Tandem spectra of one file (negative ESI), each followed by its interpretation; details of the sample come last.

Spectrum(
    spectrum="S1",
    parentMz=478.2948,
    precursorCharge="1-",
    ms2=[(78.9578, 14, "O3P-"), (140.0107, 4, "C2H7NO4P-"), (196.0372, 8, "C5H11NO5P-"), (281.2485, 100, "C18H33O2-"), (478.2937, 48, "precursor")]
)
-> lysophosphatidylethanolamine; LPE 18:1; C23H46NO7P; [M-H]-. Retention 9.5 min. CE 40.

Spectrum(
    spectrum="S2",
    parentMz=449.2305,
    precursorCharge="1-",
    ms2=[(78.9578, 10, "O3P-"), (110.9839, 8, "CH4O4P-"), (213.0154, 5, "C5H10O7P-"), (253.2171, 100, "C16H29O2-"), (449.2296, 9, "precursor")]
)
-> [M-H]- of PA 18:1, C21H39O8P. Confidence 0.96. Retention 9.6 min. CE 40.

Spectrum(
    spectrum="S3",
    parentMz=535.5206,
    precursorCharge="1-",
    ms2=[(78.9575, 15), (93.0219, 4), (122.1248, 4), (152.9949, 28), (251.2011, 5, "C16H27O2-"), (254.2489, 14, "C16H32NO-"), (267.2342, 9), (268.2361, 4), (297.2906, 100, "C18H37N2O-"), (535.5202, 85, "precursor")]
)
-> Likely formula C34H68N2O2 ([M-H]-, ion C34H67N2O2-). Confidence 0.96. Retention 9.6 min. CE 40.
Ranked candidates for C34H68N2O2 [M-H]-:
- N-[2-(hexadecanoylamino)ethyl]hexadecanamide, CCCCCCCCCCCCCCCC(=O)NCCNC(=O)CCCCCCCCCCCCCCC 31%
- not listed 69%

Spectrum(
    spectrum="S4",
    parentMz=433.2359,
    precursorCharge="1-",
    ms2=[(78.9583, 10, "O3P-"), (152.9954, 10, "C3H6O5P-"), (185.0215, 15, "C4H10O6P-"), (207.8596, 8), (224.7919, 18), (265.2170, 100, "C17H29O2-"), (306.7248, 7), (433.2364, 19, "precursor")]
)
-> Likely formula C21H39O7P ([M-H]-, ion C21H38O7P-). Class: Glycerophospholipids. Confidence 0.93. Retention 9.7 min. CE 40.
Ranked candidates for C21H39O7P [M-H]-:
- CCCCC=CCC=CCCCCCCCC(=O)OCC(O)COP(=O)(O)OC (in silico) 10%
- not listed 90%

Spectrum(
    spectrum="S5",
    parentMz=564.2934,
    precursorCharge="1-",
    ms2=[(78.9578, 38, "O3P-"), (152.9947, 72, "C3H6O5P-"), (153.9979, 5), (217.8256, 8), (267.2326, 60, "C17H31O2-"), (268.2361, 86), (464.2788, 4, "C22H43NO7P-"), (495.2739, 4), (496.2757, 100), (564.2913, 16, "precursor")]
)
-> Likely formula C26H48NO10P ([M-H]-, ion C26H47NO10P-). Class: Glycerophospholipids. Confidence 0.95. Retention 9.7 min. CE 40.

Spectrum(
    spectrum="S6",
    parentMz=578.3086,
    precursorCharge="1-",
    ms2=[(78.9577, 50, "O3P-"), (96.9680, 4), (152.9947, 100, "C3H6O5P-"), (267.2329, 48, "C17H31O2-"), (268.2349, 3), (421.2345, 4, "C20H38O7P-"), (464.2776, 6, "C22H43NO7P-"), (578.3104, 59, "precursor")]
)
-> [M-H]- of PS 21:1, C27H50NO10P. Confidence 0.95. Retention 9.7 min. CE 40.

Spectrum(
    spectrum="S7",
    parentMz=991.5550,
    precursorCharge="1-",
    ms2=[(78.9578, 13, "O3P-"), (152.9947, 26, "C3H6O5P-"), (267.2328, 91, "C17H31O2-"), (268.2362, 4), (495.2725, 100), (496.2763, 6)]
)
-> Ion formula C46H89O18P2-; adduct and structure open. Class: Glycerophospholipids. This ion alone may not settle the call. Confidence 0.97. Retention 9.7 min. CE 40.

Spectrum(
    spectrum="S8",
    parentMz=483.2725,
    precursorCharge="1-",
    ms2=[(78.9578, 8, "O3P-"), (152.9947, 19, "C3H6O5P-"), (255.2327, 100, "C16H31O2-"), (256.2359, 3), (483.2721, 46, "precursor")]
)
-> Level 3: LPG 16:0 | C22H45O9P | [M-H]-. Retention 9.7 min. CE 40.

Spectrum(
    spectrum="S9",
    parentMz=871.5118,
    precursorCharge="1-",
    ms2=[(78.9577, 3), (267.2329, 100, "C17H31O2-"), (268.2363, 3), (435.2513, 55)]
)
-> Ion formula C42H81O14P2-; adduct and structure open. Class: Glycerophospholipids. This ion alone may not settle the call. Confidence 0.95. Retention 9.8 min. CE 40.

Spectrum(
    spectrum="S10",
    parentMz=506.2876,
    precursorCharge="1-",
    ms2=[(78.9578, 15, "O3P-"), (152.9948, 20, "C3H6O5P-"), (218.1295, 3), (238.0481, 4), (267.2328, 100, "C17H31O2-"), (268.2360, 5), (295.2638, 11, "C19H35O2-"), (506.2876, 57, "precursor")]
)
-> Likely formula C24H46NO8P ([M-H]-, ion C24H45NO8P-). Class: Glycerophospholipids. Confidence 0.95. Retention 9.9 min. CE 40.
Ranked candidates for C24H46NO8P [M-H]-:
- CCCCCCCC=CCCCCCCCC(=O)OCC(O)COP(=O)(O)OCCNC(C)=O 17%
- CCCCCCC1CC1CCCCCCCC(=O)OCC(COP(=O)(O)OCCNC)OC=O (in silico) 4%
- CCCCCCCC=CCCCCCCCC(=O)NCCOP(=O)(O)OCC(O)COC(C)=O 3%
- not listed 76%

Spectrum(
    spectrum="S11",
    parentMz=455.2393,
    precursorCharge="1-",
    ms2=[(78.9579, 9, "O3P-"), (112.9843, 5), (139.0440, 3), (152.9948, 17, "C3H6O5P-"), (227.0328, 4), (227.2011, 100, "C14H27O2-"), (228.2060, 4), (354.8424, 3), (455.2408, 56, "precursor")]
)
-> lysophosphatidylglycerol; LPG 14:0; C20H41O9P; [M-H]-. Retention 10.2 min. CE 40.

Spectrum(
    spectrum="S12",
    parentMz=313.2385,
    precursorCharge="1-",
    ms2=[(75.0076, 100, "C2H3O3-"), (91.0208, 16), (255.2326, 32, "C16H31O2- (C2H2O2 lost)"), (256.2357, 4), (267.2322, 11, "C17H31O2- (CH2O2 lost)"), (272.9966, 3), (313.2388, 11, "precursor")]
)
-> Ion formula C18H33O4-; adduct and structure open. Confidence 0.93. Retention 10.3 min. CE 40.

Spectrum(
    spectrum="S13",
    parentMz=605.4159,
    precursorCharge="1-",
    ms2=[(78.9577, 14, "O3P-"), (110.9840, 6, "CH4O4P-"), (112.9840, 6), (167.0109, 4), (227.2010, 100, "C14H27O2-"), (316.9463, 3), (537.1776, 3), (605.4219, 12, "precursor")]
)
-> Likely formula C32H63O8P ([M-H]-, ion C32H62O8P-). Class: Glycerophospholipids. Confidence 0.95. Retention 10.4 min. CE 40.
Ranked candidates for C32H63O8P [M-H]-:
- CCCCCCCCCCCCCC(=O)OCC(COP(=O)(O)OC)OC(=O)CCCCCCCCCCCCC 30%
- CCCCCCCCCCCCCC(=O)OCC(COP(=O)(O)CO)OC(=O)CCCCCCCCCCCCC 4%
- CCCCCCCCCCCCCCC(=O)OC(COC(=O)CCCCCCCCCCCC)COP(=O)(O)OC 3%
- CCCCCCCCCCCCCCCC(=O)OCC(COP(=O)(O)OC)OC(=O)CCCCCCCCCCC 3%
- not listed 60%

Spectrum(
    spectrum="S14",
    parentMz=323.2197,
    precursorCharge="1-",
    ms2=[(255.2328, 100, "C16H31O2- (CHNaO2 lost)"), (256.2360, 8), (323.2200, 56, "precursor")]
)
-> Ion formula C17H32NaO4-; adduct and structure open. Class: Fatty Acyls. This ion alone may not settle the call. Confidence 0.94. Retention 10.4 min. CE 40.

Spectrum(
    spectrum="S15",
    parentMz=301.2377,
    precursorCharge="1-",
    ms2=[(64.9506, 6), (87.0415, 5), (164.9259, 8), (197.0017, 6), (240.9884, 12), (255.2324, 100, "C16H31O2- (CH2O2 lost)")]
)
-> Ion formula C17H33O4-; adduct and structure open. Class: Fatty Acyls. Confidence 0.91. Retention 10.4 min. CE 40.

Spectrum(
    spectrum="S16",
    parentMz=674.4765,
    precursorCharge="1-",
    ms2=[(78.9579, 14, "O3P-"), (112.9843, 8), (115.9195, 10), (130.9432, 12), (140.0109, 5, "C2H7NO4P-"), (152.9946, 6, "C3H6O5P-"), (227.2011, 56, "C14H27O2-"), (267.2328, 100, "C17H31O2-"), (334.9060, 4), (674.4785, 29, "precursor")]
)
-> Head-group and chain ions give phosphatidylethanolamine: PE 14:0_17:1, C36H70NO8P, [M-H]-. Chain lengths come from the fragments; sn-positions and double-bond positions are open. Retention 10.6 min. CE 40.

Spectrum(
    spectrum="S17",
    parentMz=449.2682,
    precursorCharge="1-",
    ms2=[(281.2485, 100, "C18H33O2-"), (282.2517, 3), (449.2670, 14, "precursor")]
)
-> Likely formula C22H43O7P ([M-H]-, ion C22H42O7P-). Class: Glycerophospholipids. Confidence 0.99. Retention 10.6 min. CE 40.
Ranked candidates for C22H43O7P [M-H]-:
- CCCCCCCCC=CCCCCCCCC(=O)OCC(O)COP(=O)(O)OC 47%
- CCCCCCCCC=CCCCCCCCC(=O)OC(CO)COP(=O)(O)OC 17%
- (2-methoxy-3-phosphonooxypropyl) (Z)-octadec-9-enoate, CCCCCCCCC=CCCCCCCCC(=O)OCC(COP(=O)(O)O)OC 4%
- not listed 32%

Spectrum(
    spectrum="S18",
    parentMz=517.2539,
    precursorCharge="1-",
    ms2=[(78.9578, 3), (281.2484, 100, "C18H33O2-"), (449.2670, 38, "C22H42O7P- (CHNaO2 lost)")]
)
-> Likely formula C22H43O7P ([M-H+HCOONa]-, ion C23H43NaO9P-). Class: Glycerophospholipids. This ion alone may not settle the call. Confidence 0.93. Retention 10.7 min. CE 40.

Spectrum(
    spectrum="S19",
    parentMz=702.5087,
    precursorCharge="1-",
    ms2=[(78.9578, 10, "O3P-"), (140.0108, 3), (217.9470, 12), (217.9736, 9), (255.2324, 30, "C16H31O2-"), (267.2328, 100, "C17H31O2-"), (268.2373, 4), (702.5069, 21, "precursor")]
)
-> [M-H]- of PE 16:0_17:1, C38H74NO8P (rule-based lipid annotation). Retention 11.0 min. CE 40.

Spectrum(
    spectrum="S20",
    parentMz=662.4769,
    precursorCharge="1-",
    ms2=[(78.9577, 10, "O3P-"), (140.0104, 5, "C2H7NO4P-"), (227.2010, 100, "C14H27O2-"), (228.2046, 3), (255.2323, 31, "C16H31O2-"), (662.4758, 23, "precursor")]
)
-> phosphatidylethanolamine; PE 14:0_16:0; C35H70NO8P; [M-H]-. Retention 11.0 min. CE 40.

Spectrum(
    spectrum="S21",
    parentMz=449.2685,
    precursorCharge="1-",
    ms2=[(78.9578, 9, "O3P-"), (110.9840, 6, "CH4O4P-"), (152.9946, 3), (167.0105, 7, "C4H8O5P-"), (281.2485, 100, "C18H33O2-"), (282.2518, 4), (449.2672, 32, "precursor")]
)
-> Likely formula C22H43O7P ([M-H]-, ion C22H42O7P-). Class: Glycerophospholipids. Confidence 0.98. Retention 11.0 min. CE 40.
Ranked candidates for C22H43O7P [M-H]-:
- CCCCCCCCC=CCCCCCCCC(=O)OCC(O)COP(=O)(O)OC 47%
- CCCCCCCCC=CCCCCCCCC(=O)OC(CO)COP(=O)(O)OC 17%
- (2-methoxy-3-phosphonooxypropyl) (Z)-octadec-9-enoate, CCCCCCCCC=CCCCCCCCC(=O)OCC(COP(=O)(O)O)OC 4%
- not listed 32%

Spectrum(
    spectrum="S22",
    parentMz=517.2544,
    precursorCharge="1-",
    ms2=[(78.9578, 11, "O3P-"), (110.9840, 7), (152.9948, 4), (167.0104, 8), (281.2484, 100, "C18H33O2-"), (449.2672, 60, "C22H42O7P- (CHNaO2 lost)"), (517.2517, 3, "precursor")]
)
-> Likely formula C22H43O7P ([M-H+HCOONa]-, ion C23H43NaO9P-). Class: Glycerophospholipids. This ion alone may not settle the call. Confidence 0.93. Retention 11.1 min. CE 40.

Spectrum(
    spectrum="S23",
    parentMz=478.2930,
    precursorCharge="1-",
    ms2=[(78.9578, 36, "O3P-"), (152.9953, 23, "C3H6O5P-"), (206.8974, 66), (253.2163, 44, "C16H29O2-"), (267.2330, 100, "C17H31O2-"), (274.8842, 39), (281.2488, 93, "C18H33O2-"), (282.2519, 20), (421.1071, 19), (478.2932, 65, "precursor")]
)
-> Ion formula C23H45NO7P-; adduct and structure open. Class: Glycerophospholipids. Confidence 0.98. Retention 11.1 min. CE 40.

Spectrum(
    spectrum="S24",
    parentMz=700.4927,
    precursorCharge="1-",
    ms2=[(78.9578, 19, "O3P-"), (112.9843, 15), (125.0095, 6), (152.9947, 9, "C3H6O5P-"), (237.9847, 7), (253.2173, 69, "C16H29O2-"), (267.2325, 100, "C17H31O2-"), (554.1322, 8), (700.4956, 27, "precursor")]
)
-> Likely formula C38H72NO8P ([M-H]-, ion C38H71NO8P-). Class: Glycerophospholipids. Confidence 0.99. Retention 11.1 min. CE 40.

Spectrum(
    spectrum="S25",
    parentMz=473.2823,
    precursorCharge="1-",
    ms2=[(78.9579, 1, "O3P-"), (205.1591, 20, "C14H21O-"), (267.1136, 1, "C14H20O3P-"), (443.2339, 1), (457.2505, 11, "C27H38O4P- (CH4 lost)"), (458.2554, 1), (473.2825, 100, "precursor")]
)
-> Likely formula C28H43O4P ([M-H]-, ion C28H42O4P-). Confidence 0.99. Retention 11.1 min. CE 40.
Ranked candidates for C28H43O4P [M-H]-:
- bis(2,4-ditert-butylphenyl) hydrogen phosphate, CC(C)(C)c1ccc(OP(=O)(O)Oc2ccc(C(C)(C)C)cc2C(C)(C)C)c(C(C)(C)C)c1 44%
- bis(3,5-ditert-butyl-4-hydroxyphenyl)phosphinic acid, CC(C)(C)c1cc(P(=O)(O)c2cc(C(C)(C)C)c(O)c(C(C)(C)C)c2)cc(C(C)(C)C)c1O 11%
- bis(3,5-ditert-butylphenyl) hydrogen phosphate, CC(C)(C)c1cc(OP(=O)(O)Oc2cc(C(C)(C)C)cc(C(C)(C)C)c2)cc(C(C)(C)C)c1 4%
- not listed 41%

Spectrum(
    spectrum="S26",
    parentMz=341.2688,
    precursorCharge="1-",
    ms2=[(75.0075, 100, "C2H3O3-"), (216.9881, 6), (236.9962, 5), (283.2638, 25, "C18H35O2- (C2H2O2 lost)"), (284.2662, 3), (341.2708, 10, "precursor")]
)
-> Ion formula C20H37O4-; adduct and structure open. Confidence 0.99. Retention 11.1 min. CE 40.

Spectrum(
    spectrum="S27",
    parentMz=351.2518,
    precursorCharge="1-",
    ms2=[(283.2642, 100, "C18H35O2- (CHNaO2 lost)"), (284.2677, 6), (351.2515, 64, "precursor")]
)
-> Ion formula C19H36NaO4-; adduct and structure open. This ion alone may not settle the call. Confidence 0.96. Retention 11.3 min. CE 40.

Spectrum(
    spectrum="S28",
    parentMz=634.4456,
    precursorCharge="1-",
    ms2=[(78.9577, 12, "O3P-"), (152.9946, 4, "C3H6O5P-"), (158.9775, 14), (199.1700, 4), (226.9649, 5), (227.2011, 100, "C14H27O2-"), (228.2041, 4), (294.9526, 4), (362.9409, 3), (634.4454, 16, "precursor")]
)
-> Lipid: PE 14:0_14:0 (C33H66NO8P, [M-H]-). Retention 11.3 min. CE 40.

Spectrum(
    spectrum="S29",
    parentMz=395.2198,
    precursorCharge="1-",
    ms2=[(78.9578, 7, "O3P-"), (102.9476, 8), (110.9838, 5, "CH4O4P-"), (146.9378, 8), (167.0107, 6, "C4H8O5P-"), (174.9551, 4), (190.9276, 8), (218.1518, 4), (227.2012, 100, "C14H27O2-"), (395.2198, 22, "precursor")]
)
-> Likely formula C18H37O7P ([M-H]-, ion C18H36O7P-). Class: Glycerophospholipids. Confidence 0.97. Retention 11.8 min. CE 40.
Ranked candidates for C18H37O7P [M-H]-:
- CCCCCCCCCCCCCC(=O)OCC(O)COP(=O)(O)OC (in silico) 14%
- (2-methoxy-3-phosphonooxypropyl) tetradecanoate, CCCCCCCCCCCCCC(=O)OCC(COP(=O)(O)O)OC 5%
- CCCCCCCCCCCCCC(=O)OC(CO)COP(=O)(O)OC (in silico) 4%
- not listed 77%

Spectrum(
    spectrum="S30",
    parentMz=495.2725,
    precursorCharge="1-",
    ms2=[(78.9578, 20, "O3P-"), (138.9279, 8), (146.9598, 7), (152.9949, 26, "C3H6O5P-"), (166.9234, 21), (174.9553, 7), (267.2328, 100, "C17H31O2-"), (268.2353, 5), (296.8826, 11), (495.2729, 72, "precursor")]
)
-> Ion formula C23H44O9P-; adduct and structure open. Class: Glycerophospholipids. Confidence 0.99. Retention 11.9 min. CE 40.

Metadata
Species: Edwardsiella tarda
MS platform: Agilent 6470A
Medium: M9 minimal medium
Material: Bacterial cells
Time: 5 h
Strain: ATCC 15947
Treatment: control (no arginine)
Sample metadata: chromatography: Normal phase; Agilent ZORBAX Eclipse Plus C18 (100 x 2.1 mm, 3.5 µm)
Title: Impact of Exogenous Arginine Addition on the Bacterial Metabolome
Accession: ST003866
